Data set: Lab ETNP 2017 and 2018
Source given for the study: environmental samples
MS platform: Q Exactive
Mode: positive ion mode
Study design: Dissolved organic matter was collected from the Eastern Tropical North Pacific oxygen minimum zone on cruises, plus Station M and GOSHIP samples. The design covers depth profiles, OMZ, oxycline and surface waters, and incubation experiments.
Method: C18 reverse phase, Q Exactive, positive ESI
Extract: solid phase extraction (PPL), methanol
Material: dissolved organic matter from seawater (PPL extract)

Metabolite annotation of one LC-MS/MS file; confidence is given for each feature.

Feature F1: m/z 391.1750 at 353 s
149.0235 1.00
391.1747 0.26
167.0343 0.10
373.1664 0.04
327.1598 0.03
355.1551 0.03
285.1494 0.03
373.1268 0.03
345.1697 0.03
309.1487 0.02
Ion C21H27O7+, likely [M+H]+ of C21H26O7; structure open.
Ranked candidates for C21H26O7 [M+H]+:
- Salvinorin B, COC(=O)C1CC(O)C(=O)C2C1(C)CCC1C(=O)OC(c3ccoc3)CC12C 0.24
- C=C1CC23CC1(O)CCC2C12C=COC(O1)C(C)(C(=O)OC)C2C3C(=O)OC 0.10
- CCOC(=O)C1CC(O)CC2C1C1CC3(OC(c4ccoc4)CC23C)C(=O)O1 0.06
- something else 0.60
Peak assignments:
- 391.1747 = precursor
- 167.0343 = C8H7O4+
- 149.0235 = C8H5O3+

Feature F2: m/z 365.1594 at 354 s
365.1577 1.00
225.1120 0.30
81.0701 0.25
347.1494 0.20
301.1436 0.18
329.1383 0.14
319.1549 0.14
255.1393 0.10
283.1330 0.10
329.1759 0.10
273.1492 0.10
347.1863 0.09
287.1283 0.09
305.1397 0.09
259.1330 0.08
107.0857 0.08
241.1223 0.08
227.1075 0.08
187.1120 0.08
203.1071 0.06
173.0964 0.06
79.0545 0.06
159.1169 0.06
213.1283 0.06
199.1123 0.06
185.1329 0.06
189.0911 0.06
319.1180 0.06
Unknown.

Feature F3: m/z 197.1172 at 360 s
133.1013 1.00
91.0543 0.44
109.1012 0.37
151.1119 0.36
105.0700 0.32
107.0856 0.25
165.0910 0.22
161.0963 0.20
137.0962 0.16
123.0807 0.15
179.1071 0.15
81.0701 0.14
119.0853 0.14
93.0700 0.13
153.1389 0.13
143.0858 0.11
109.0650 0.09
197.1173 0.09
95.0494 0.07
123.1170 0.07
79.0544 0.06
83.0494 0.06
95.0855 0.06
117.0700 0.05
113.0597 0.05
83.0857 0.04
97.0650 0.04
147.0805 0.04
Composition C11H17O3+; not identified further.
Ranked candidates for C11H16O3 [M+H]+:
- Loliolide, CC1(C)CC(O)CC2(C)OC(=O)C=C12 0.17
- 1-oxacyclododec-9-ene-2,12-dione, O=C1CC=CCCCCCCC(=O)O1 0.04
- something else 0.79
Peak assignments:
- 197.1173 = precursor
- 179.1071 = C11H15O2+
- 165.0910 = C10H13O2+
- 161.0963 = C11H13O+
- 151.1119 = C10H15O+
- 143.0858 = C11H11+
- 137.0962 = C9H13O+
- 133.1013 = C10H13+
- 123.1170 = C9H15+
- 123.0807 = C8H11O+
- 119.0853 = C9H11+
- 117.0700 = C9H9+
- 113.0597 = C6H9O2+
- 109.1012 = C8H13+
- 109.0650 = C7H9O+
- 107.0856 = C8H11+
- 105.0700 = C8H9+
- 97.0650 = C6H9O+
- 95.0855 = C7H11+
- 95.0494 = C6H7O+
- 93.0700 = C7H9+
- 91.0543 = C7H7+
- 83.0857 = C6H11+
- 83.0494 = C5H7O+
- 81.0701 = C6H9+
- 79.0544 = C6H7+

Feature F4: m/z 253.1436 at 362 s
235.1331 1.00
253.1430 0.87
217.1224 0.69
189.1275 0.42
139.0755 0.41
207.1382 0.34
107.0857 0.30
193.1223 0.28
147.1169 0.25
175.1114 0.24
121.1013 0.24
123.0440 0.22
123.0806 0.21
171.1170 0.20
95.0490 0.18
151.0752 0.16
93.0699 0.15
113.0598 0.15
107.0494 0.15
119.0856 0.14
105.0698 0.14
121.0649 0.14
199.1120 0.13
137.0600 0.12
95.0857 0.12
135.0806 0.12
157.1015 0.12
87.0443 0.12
Ion C14H21O4+, likely [M+H]+ of C14H20O4; structure open.
Peak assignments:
- 253.1430 = precursor
- 235.1331 = C14H19O3+
- 217.1224 = C14H17O2+
- 207.1382 = C13H19O2+
- 199.1120 = C14H15O+
- 193.1223 = C12H17O2+
- 189.1275 = C13H17O+
- 175.1114 = C12H15O+
- 171.1170 = C13H15+
- 157.1015 = C12H13+
- 151.0752 = C9H11O2+
- 147.1169 = C11H15+
- 139.0755 = C8H11O2+
- 137.0600 = C8H9O2+
- 135.0806 = C9H11O+
- 123.0806 = C8H11O+
- 123.0440 = C7H7O2+
- 121.1013 = C9H13+
- 121.0649 = C8H9O+
- 119.0856 = C9H11+
- 113.0598 = C6H9O2+
- 107.0857 = C8H11+
- 107.0494 = C7H7O+
- 105.0698 = C8H9+
- 95.0857 = C7H11+
- 95.0490 = C6H7O+
- 93.0699 = C7H9+
- 87.0443 = C4H7O2+

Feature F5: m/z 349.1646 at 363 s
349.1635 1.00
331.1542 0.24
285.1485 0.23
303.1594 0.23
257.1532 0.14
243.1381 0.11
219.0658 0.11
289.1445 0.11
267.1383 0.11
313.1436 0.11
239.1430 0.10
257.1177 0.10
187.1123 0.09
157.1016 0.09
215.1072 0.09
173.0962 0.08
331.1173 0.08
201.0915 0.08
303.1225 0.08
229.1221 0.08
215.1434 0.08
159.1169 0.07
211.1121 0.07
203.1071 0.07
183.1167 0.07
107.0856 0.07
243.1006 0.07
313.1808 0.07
Ion C19H25O6+, likely [M+H]+ of C19H24O6; structure open.
Peak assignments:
- 349.1635 = precursor
- 331.1542 = C19H23O5+
- 313.1436 = C19H21O4+
- 303.1594 = C18H23O4+
- 303.1225 = C17H19O5+
- 289.1445 = C17H21O4+
- 285.1485 = C18H21O3+
- 267.1383 = C18H19O2+
- 257.1532 = C17H21O2+
- 257.1177 = C16H17O3+
- 243.1381 = C16H19O2+
- 239.1430 = C17H19O+
- 229.1221 = C15H17O2+
- 219.0658 = C12H11O4+
- 215.1434 = C15H19O+
- 215.1072 = C14H15O2+
- 211.1121 = C15H15O+
- 203.1071 = C13H15O2+
- 201.0915 = C13H13O2+
- 187.1123 = C13H15O+
- 183.1167 = C14H15+
- 173.0962 = C12H13O+
- 159.1169 = C12H15+
- 157.1016 = C12H13+
- 107.0856 = C8H11+

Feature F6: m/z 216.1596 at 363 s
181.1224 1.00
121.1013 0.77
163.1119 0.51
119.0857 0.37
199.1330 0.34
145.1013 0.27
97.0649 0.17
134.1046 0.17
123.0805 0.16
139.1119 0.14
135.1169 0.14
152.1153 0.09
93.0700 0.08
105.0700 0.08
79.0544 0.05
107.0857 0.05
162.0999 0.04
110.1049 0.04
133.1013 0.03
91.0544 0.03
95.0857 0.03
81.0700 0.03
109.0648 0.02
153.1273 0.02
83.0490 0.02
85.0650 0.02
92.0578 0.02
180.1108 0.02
Ion C11H22NO3+, likely [M+NH4]+ of C11H18O3; structure open.
Ranked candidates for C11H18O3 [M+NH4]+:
- 5-(6-oxoheptyl)oxolan-2-one, CC(=O)CCCCCC1CCC(=O)O1 0.26
- undecane-2,5,10-trione, CC(=O)CCCCC(=O)CCC(C)=O 0.12
- CC(=O)CCCCC1OC(=O)CC1C (in silico) 0.04
- something else 0.58
Peak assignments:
- 199.1330 = C11H19O3+
- 181.1224 = C11H17O2+
- 163.1119 = C11H15O+
- 145.1013 = C11H13+
- 139.1119 = C9H15O+
- 135.1169 = C10H15+
- 123.0805 = C8H11O+
- 121.1013 = C9H13+
- 119.0857 = C9H11+
- 107.0857 = C8H11+
- 105.0700 = C8H9+
- 97.0649 = C6H9O+
- 93.0700 = C7H9+
- 79.0544 = C6H7+

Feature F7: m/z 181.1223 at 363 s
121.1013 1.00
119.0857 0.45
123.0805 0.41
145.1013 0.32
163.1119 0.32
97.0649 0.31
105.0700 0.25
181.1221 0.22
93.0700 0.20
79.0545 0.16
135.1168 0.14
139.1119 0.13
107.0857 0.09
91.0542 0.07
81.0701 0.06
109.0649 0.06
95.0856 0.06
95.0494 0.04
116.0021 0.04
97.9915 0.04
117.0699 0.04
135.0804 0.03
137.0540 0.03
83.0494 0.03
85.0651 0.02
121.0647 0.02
Composition C11H17O2+; not identified further. Possibly formed in the source. Co-elutes with F6, which gives this ion as a fragment: possibly formed in the source.
Peak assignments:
- 181.1221 = precursor
- 163.1119 = C11H15O+
- 145.1013 = C11H13+
- 139.1119 = C9H15O+
- 135.1168 = C10H15+
- 123.0805 = C8H11O+
- 121.1013 = C9H13+
- 119.0857 = C9H11+
- 109.0649 = C7H9O+
- 107.0857 = C8H11+
- 105.0700 = C8H9+
- 97.0649 = C6H9O+
- 95.0856 = C7H11+
- 95.0494 = C6H7O+
- 93.0700 = C7H9+
- 91.0542 = C7H7+
- 81.0701 = C6H9+
- 79.0545 = C6H7+

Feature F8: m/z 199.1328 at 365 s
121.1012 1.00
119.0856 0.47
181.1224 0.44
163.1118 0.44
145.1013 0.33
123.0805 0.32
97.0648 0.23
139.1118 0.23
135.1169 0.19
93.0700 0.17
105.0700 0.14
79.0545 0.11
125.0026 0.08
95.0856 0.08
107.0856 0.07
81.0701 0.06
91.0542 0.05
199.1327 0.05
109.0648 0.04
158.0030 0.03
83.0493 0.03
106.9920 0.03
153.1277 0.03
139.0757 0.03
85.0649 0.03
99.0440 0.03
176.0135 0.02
Composition C11H19O3+; not identified further. May be an in-source fragment of F6.
Peak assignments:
- 199.1327 = precursor
- 181.1224 = C11H17O2+
- 163.1118 = C11H15O+
- 145.1013 = C11H13+
- 139.1118 = C9H15O+
- 135.1169 = C10H15+
- 123.0805 = C8H11O+
- 121.1012 = C9H13+
- 119.0856 = C9H11+
- 107.0856 = C8H11+
- 105.0700 = C8H9+
- 97.0648 = C6H9O+
- 95.0856 = C7H11+
- 93.0700 = C7H9+
- 91.0542 = C7H7+
- 81.0701 = C6H9+
- 79.0545 = C6H7+

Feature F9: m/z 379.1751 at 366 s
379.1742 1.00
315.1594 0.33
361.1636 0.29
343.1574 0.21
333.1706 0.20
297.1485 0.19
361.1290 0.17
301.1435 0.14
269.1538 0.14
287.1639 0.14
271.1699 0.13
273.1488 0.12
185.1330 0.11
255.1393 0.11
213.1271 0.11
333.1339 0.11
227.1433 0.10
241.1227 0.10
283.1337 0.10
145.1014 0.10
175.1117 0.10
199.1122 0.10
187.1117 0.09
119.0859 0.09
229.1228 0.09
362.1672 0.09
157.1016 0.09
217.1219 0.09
Ion C20H27O7+, likely [M+H]+ of C20H26O7; structure open.
Peak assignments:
- 379.1742 = precursor
- 333.1706 = C19H25O5+
- 333.1339 = C18H21O6+
- 315.1594 = C19H23O4+
- 301.1435 = C18H21O4+
- 297.1485 = C19H21O3+
- 287.1639 = C18H23O3+
- 283.1337 = C18H19O3+
- 273.1488 = C17H21O3+
- 271.1699 = C18H23O2+
- 269.1538 = C18H21O2+
- 241.1227 = C16H17O2+
- 229.1228 = C15H17O2+
- 227.1433 = C16H19O+
- 217.1219 = C14H17O2+
- 213.1271 = C15H17O+
- 199.1122 = C14H15O+
- 187.1117 = C13H15O+
- 185.1330 = C14H17+
- 175.1117 = C12H15O+
- 157.1016 = C12H13+
- 145.1014 = C11H13+
- 119.0859 = C9H11+

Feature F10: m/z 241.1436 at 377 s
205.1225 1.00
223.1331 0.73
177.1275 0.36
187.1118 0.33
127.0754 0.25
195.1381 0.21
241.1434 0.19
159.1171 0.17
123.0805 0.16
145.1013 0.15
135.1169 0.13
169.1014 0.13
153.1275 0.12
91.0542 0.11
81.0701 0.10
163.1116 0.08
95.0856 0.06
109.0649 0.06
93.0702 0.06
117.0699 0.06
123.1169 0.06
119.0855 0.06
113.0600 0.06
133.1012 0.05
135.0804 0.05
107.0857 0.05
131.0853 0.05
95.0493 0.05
Composition C13H21O4+; not identified further.
Peak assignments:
- 241.1434 = precursor
- 223.1331 = C13H19O3+
- 205.1225 = C13H17O2+
- 195.1381 = C12H19O2+
- 187.1118 = C13H15O+
- 177.1275 = C12H17O+
- 169.1014 = C13H13+
- 163.1116 = C11H15O+
- 159.1171 = C12H15+
- 153.1275 = C10H17O+
- 145.1013 = C11H13+
- 135.1169 = C10H15+
- 135.0804 = C9H11O+
- 133.1012 = C10H13+
- 131.0853 = C10H11+
- 127.0754 = C7H11O2+
- 123.1169 = C9H15+
- 123.0805 = C8H11O+
- 119.0855 = C9H11+
- 117.0699 = C9H9+
- 113.0600 = C6H9O2+
- 109.0649 = C7H9O+
- 107.0857 = C8H11+
- 95.0856 = C7H11+
- 95.0493 = C6H7O+
- 93.0702 = C7H9+
- 91.0542 = C7H7+
- 81.0701 = C6H9+

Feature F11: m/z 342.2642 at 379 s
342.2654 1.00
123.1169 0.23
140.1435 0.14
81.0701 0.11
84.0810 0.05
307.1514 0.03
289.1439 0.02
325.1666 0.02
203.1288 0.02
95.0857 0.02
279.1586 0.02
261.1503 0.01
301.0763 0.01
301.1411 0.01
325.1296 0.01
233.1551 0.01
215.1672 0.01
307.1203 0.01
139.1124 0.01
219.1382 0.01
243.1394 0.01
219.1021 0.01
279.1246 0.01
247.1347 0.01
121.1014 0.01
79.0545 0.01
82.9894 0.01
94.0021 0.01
Composition C19H36NO4+; not identified further.
Peak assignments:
- 342.2654 = precursor
- 203.1288 = C10H19O4+
- 140.1435 = C9H18N+
- 139.1124 = C9H15O+
- 123.1169 = C9H15+
- 95.0857 = C7H11+
- 84.0810 = C5H10N+
- 81.0701 = C6H9+

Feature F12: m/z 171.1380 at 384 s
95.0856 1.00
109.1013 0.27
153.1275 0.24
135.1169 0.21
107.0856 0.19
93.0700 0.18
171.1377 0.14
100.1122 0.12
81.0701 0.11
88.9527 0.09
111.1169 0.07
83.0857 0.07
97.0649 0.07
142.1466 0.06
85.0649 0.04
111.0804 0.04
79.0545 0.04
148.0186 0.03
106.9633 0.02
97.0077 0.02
Ion C10H19O2+, likely [M+H]+ of C10H18O2; structure open.
Ranked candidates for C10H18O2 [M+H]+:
- 3-propan-2-ylheptane-2,6-dione, CC(=O)CCC(C(C)=O)C(C)C 0.12
- delta-Decalactone, CCCCCC1CCCC(=O)O1 0.08
- decane-2,9-dione, CC(=O)CCCCCCC(C)=O 0.04
- something else 0.76
Peak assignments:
- 171.1377 = precursor
- 153.1275 = C10H17O+
- 135.1169 = C10H15+
- 111.1169 = C8H15+
- 109.1013 = C8H13+
- 107.0856 = C8H11+
- 97.0649 = C6H9O+
- 95.0856 = C7H11+
- 93.0700 = C7H9+
- 83.0857 = C6H11+
- 81.0701 = C6H9+

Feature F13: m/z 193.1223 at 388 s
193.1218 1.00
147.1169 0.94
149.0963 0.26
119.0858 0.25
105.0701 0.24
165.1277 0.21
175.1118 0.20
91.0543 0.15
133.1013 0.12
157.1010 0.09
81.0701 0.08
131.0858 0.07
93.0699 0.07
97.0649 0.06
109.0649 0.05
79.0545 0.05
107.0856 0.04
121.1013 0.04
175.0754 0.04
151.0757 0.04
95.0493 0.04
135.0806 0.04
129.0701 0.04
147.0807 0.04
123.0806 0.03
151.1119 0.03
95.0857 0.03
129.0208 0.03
Composition C12H17O2+; not identified further. Possibly formed in the source.
Peak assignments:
- 193.1218 = precursor
- 175.1118 = C12H15O+
- 165.1277 = C11H17O+
- 157.1010 = C12H13+
- 151.0757 = C9H11O2+
- 149.0963 = C10H13O+
- 147.1169 = C11H15+
- 133.1013 = C10H13+
- 131.0858 = C10H11+
- 121.1013 = C9H13+
- 119.0858 = C9H11+
- 109.0649 = C7H9O+
- 107.0856 = C8H11+
- 105.0701 = C8H9+
- 97.0649 = C6H9O+
- 93.0699 = C7H9+
- 91.0543 = C7H7+
- 81.0701 = C6H9+
- 79.0545 = C6H7+

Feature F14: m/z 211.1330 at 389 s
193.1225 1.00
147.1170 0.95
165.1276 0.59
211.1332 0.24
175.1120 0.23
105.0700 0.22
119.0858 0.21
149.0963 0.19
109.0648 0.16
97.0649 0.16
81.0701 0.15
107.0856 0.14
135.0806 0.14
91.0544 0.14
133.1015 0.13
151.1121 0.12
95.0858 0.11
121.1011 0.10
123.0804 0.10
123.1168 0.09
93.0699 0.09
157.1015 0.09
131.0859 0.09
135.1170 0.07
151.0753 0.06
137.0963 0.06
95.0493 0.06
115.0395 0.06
Composition C12H19O3+; not identified further.
Peak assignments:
- 211.1332 = precursor
- 193.1225 = C12H17O2+
- 175.1120 = C12H15O+
- 165.1276 = C11H17O+
- 157.1015 = C12H13+
- 151.1121 = C10H15O+
- 151.0753 = C9H11O2+
- 149.0963 = C10H13O+
- 147.1170 = C11H15+
- 137.0963 = C9H13O+
- 135.1170 = C10H15+
- 135.0806 = C9H11O+
- 133.1015 = C10H13+
- 131.0859 = C10H11+
- 123.1168 = C9H15+
- 123.0804 = C8H11O+
- 121.1011 = C9H13+
- 119.0858 = C9H11+
- 115.0395 = C5H7O3+
- 109.0648 = C7H9O+
- 107.0856 = C8H11+
- 105.0700 = C8H9+
- 97.0649 = C6H9O+
- 95.0858 = C7H11+
- 95.0493 = C6H7O+
- 93.0699 = C7H9+
- 91.0544 = C7H7+
- 81.0701 = C6H9+

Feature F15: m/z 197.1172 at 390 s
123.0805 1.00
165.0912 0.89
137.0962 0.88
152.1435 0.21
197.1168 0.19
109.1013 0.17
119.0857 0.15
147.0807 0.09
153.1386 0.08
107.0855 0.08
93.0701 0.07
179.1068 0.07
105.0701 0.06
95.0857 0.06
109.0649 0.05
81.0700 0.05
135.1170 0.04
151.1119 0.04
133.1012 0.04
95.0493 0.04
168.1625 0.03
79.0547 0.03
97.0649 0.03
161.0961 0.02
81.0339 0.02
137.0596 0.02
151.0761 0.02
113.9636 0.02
Composition C11H17O3+; not identified further.
Peak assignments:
- 197.1168 = precursor
- 179.1068 = C11H15O2+
- 165.0912 = C10H13O2+
- 147.0807 = C10H11O+
- 137.0962 = C9H13O+
- 135.1170 = C10H15+
- 123.0805 = C8H11O+
- 119.0857 = C9H11+
- 109.1013 = C8H13+
- 109.0649 = C7H9O+
- 107.0855 = C8H11+
- 105.0701 = C8H9+
- 95.0857 = C7H11+
- 93.0701 = C7H9+
- 81.0700 = C6H9+

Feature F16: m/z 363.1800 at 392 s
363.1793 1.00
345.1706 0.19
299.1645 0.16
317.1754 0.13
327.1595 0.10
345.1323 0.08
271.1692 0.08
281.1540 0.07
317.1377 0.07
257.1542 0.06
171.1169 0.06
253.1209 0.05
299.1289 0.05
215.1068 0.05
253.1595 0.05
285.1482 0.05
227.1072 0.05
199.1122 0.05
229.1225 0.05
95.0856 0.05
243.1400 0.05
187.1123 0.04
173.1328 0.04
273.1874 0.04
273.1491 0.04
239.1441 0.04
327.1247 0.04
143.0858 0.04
Ion C20H27O6+, likely [M+H]+ of C20H26O6; structure open.
Peak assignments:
- 363.1793 = precursor
- 345.1706 = C20H25O5+
- 327.1595 = C20H23O4+
- 317.1754 = C19H25O4+
- 317.1377 = C18H21O5+
- 299.1645 = C19H23O3+
- 299.1289 = C18H19O4+
- 285.1482 = C18H21O3+
- 281.1540 = C19H21O2+
- 273.1491 = C17H21O3+
- 271.1692 = C18H23O2+
- 257.1542 = C17H21O2+
- 253.1595 = C18H21O+
- 239.1441 = C17H19O+
- 229.1225 = C15H17O2+
- 227.1072 = C15H15O2+
- 215.1068 = C14H15O2+
- 199.1122 = C14H15O+
- 187.1123 = C13H15O+
- 173.1328 = C13H17+
- 171.1169 = C13H15+
- 143.0858 = C11H11+
- 95.0856 = C7H11+

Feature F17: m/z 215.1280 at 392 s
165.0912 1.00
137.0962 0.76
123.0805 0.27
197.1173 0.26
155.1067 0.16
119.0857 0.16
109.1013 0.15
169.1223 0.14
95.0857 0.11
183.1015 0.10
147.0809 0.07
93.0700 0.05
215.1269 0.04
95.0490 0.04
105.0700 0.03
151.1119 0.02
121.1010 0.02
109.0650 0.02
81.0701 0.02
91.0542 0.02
Composition C11H19O4+; not identified further.
Peak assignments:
- 215.1269 = precursor
- 197.1173 = C11H17O3+
- 183.1015 = C10H15O3+
- 169.1223 = C10H17O2+
- 165.0912 = C10H13O2+
- 155.1067 = C9H15O2+
- 147.0809 = C10H11O+
- 137.0962 = C9H13O+
- 123.0805 = C8H11O+
- 119.0857 = C9H11+
- 109.1013 = C8H13+
- 95.0857 = C7H11+
- 93.0700 = C7H9+

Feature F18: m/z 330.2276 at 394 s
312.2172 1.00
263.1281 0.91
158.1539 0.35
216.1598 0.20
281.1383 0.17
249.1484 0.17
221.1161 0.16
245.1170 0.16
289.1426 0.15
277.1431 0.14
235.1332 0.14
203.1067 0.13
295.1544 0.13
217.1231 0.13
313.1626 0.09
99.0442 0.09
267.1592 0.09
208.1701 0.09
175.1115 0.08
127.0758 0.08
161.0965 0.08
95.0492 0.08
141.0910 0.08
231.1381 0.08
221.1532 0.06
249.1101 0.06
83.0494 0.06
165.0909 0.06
Composition C17H32NO5+; not identified further.
Peak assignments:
- 312.2172 = C17H30NO4+
- 267.1592 = C15H23O4+
- 249.1484 = C15H21O3+
- 235.1332 = C14H19O3+
- 231.1381 = C15H19O2+
- 221.1532 = C14H21O2+
- 217.1231 = C14H17O2+
- 216.1598 = C11H22NO3+
- 208.1701 = C13H22NO+
- 175.1115 = C12H15O+
- 165.0909 = C10H13O2+
- 161.0965 = C11H13O+
- 158.1539 = C9H20NO+
- 141.0910 = C8H13O2+
- 127.0758 = C7H11O2+
- 99.0442 = C5H7O2+
- 95.0492 = C6H7O+
- 83.0494 = C5H7O+

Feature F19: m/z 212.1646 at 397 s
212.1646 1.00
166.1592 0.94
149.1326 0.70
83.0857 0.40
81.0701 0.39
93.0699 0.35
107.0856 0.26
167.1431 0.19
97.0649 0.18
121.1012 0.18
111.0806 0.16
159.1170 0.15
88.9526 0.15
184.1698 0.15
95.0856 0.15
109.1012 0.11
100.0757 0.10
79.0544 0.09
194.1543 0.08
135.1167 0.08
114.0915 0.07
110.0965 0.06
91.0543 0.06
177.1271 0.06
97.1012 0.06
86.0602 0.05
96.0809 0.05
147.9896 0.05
Composition C12H22NO2+; not identified further.
Peak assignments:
- 212.1646 = precursor
- 194.1543 = C12H20NO+
- 184.1698 = C11H22NO+
- 177.1271 = C12H17O+
- 167.1431 = C11H19O+
- 166.1592 = C11H20N+
- 159.1170 = C12H15+
- 149.1326 = C11H17+
- 135.1167 = C10H15+
- 121.1012 = C9H13+
- 114.0915 = C6H12NO+
- 111.0806 = C7H11O+
- 110.0965 = C7H12N+
- 109.1012 = C8H13+
- 107.0856 = C8H11+
- 100.0757 = C5H10NO+
- 97.1012 = C7H13+
- 97.0649 = C6H9O+
- 96.0809 = C6H10N+
- 95.0856 = C7H11+
- 93.0699 = C7H9+
- 91.0543 = C7H7+
- 86.0602 = C4H8NO+
- 83.0857 = C6H11+
- 81.0701 = C6H9+
- 79.0544 = C6H7+

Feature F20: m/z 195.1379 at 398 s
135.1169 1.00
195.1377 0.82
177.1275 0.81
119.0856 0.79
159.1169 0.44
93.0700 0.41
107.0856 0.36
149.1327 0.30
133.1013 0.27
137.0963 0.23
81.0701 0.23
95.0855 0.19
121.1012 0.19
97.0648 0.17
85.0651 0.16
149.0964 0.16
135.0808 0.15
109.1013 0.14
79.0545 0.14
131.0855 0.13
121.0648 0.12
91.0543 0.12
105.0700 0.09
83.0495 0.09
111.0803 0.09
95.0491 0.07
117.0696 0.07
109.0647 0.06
Composition C12H19O2+; not identified further.
Peak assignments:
- 195.1377 = precursor
- 177.1275 = C12H17O+
- 159.1169 = C12H15+
- 149.1327 = C11H17+
- 149.0964 = C10H13O+
- 137.0963 = C9H13O+
- 135.1169 = C10H15+
- 135.0808 = C9H11O+
- 133.1013 = C10H13+
- 131.0855 = C10H11+
- 121.1012 = C9H13+
- 121.0648 = C8H9O+
- 119.0856 = C9H11+
- 117.0696 = C9H9+
- 111.0803 = C7H11O+
- 109.1013 = C8H13+
- 109.0647 = C7H9O+
- 107.0856 = C8H11+
- 105.0700 = C8H9+
- 97.0648 = C6H9O+
- 95.0855 = C7H11+
- 95.0491 = C6H7O+
- 93.0700 = C7H9+
- 91.0543 = C7H7+
- 85.0651 = C5H9O+
- 83.0495 = C5H7O+
- 81.0701 = C6H9+
- 79.0545 = C6H7+

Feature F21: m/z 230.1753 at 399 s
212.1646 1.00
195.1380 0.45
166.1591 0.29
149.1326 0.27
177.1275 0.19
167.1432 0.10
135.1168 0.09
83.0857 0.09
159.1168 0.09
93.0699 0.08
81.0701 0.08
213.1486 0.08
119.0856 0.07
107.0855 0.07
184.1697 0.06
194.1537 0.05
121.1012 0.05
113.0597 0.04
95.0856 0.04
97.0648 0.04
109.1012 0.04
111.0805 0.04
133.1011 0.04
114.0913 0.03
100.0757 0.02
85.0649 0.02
Ion C12H24NO3+, likely [M+H]+ of C12H23NO3; structure open.
Ranked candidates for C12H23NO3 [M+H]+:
- 12-amino-12-oxododecanoic acid, NC(=O)CCCCCCCCCCC(=O)O (in silico) 0.21
- something else 0.79
Peak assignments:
- 213.1486 = C12H21O3+
- 212.1646 = C12H22NO2+
- 195.1380 = C12H19O2+
- 194.1537 = C12H20NO+
- 184.1697 = C11H22NO+
- 177.1275 = C12H17O+
- 167.1432 = C11H19O+
- 166.1591 = C11H20N+
- 159.1168 = C12H15+
- 149.1326 = C11H17+
- 135.1168 = C10H15+
- 121.1012 = C9H13+
- 119.0856 = C9H11+
- 113.0597 = C6H9O2+
- 107.0855 = C8H11+
- 95.0856 = C7H11+
- 93.0699 = C7H9+
- 83.0857 = C6H11+
- 81.0701 = C6H9+

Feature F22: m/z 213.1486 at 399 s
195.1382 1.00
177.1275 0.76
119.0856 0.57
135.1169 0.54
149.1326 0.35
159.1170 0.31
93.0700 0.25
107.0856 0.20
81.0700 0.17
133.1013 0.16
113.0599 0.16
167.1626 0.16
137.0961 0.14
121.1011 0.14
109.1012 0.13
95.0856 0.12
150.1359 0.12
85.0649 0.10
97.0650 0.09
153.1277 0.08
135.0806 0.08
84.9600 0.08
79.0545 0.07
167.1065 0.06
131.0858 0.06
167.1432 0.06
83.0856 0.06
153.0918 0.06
Ion C12H21O3+, likely [M+H]+ of C12H20O3; structure open.
Peak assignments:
- 195.1382 = C12H19O2+
- 177.1275 = C12H17O+
- 167.1432 = C11H19O+
- 167.1065 = C10H15O2+
- 159.1170 = C12H15+
- 153.1277 = C10H17O+
- 153.0918 = C9H13O2+
- 149.1326 = C11H17+
- 137.0961 = C9H13O+
- 135.1169 = C10H15+
- 135.0806 = C9H11O+
- 133.1013 = C10H13+
- 131.0858 = C10H11+
- 121.1011 = C9H13+
- 119.0856 = C9H11+
- 113.0599 = C6H9O2+
- 109.1012 = C8H13+
- 107.0856 = C8H11+
- 97.0650 = C6H9O+
- 95.0856 = C7H11+
- 93.0700 = C7H9+
- 85.0649 = C5H9O+
- 83.0856 = C6H11+
- 81.0700 = C6H9+
- 79.0545 = C6H7+
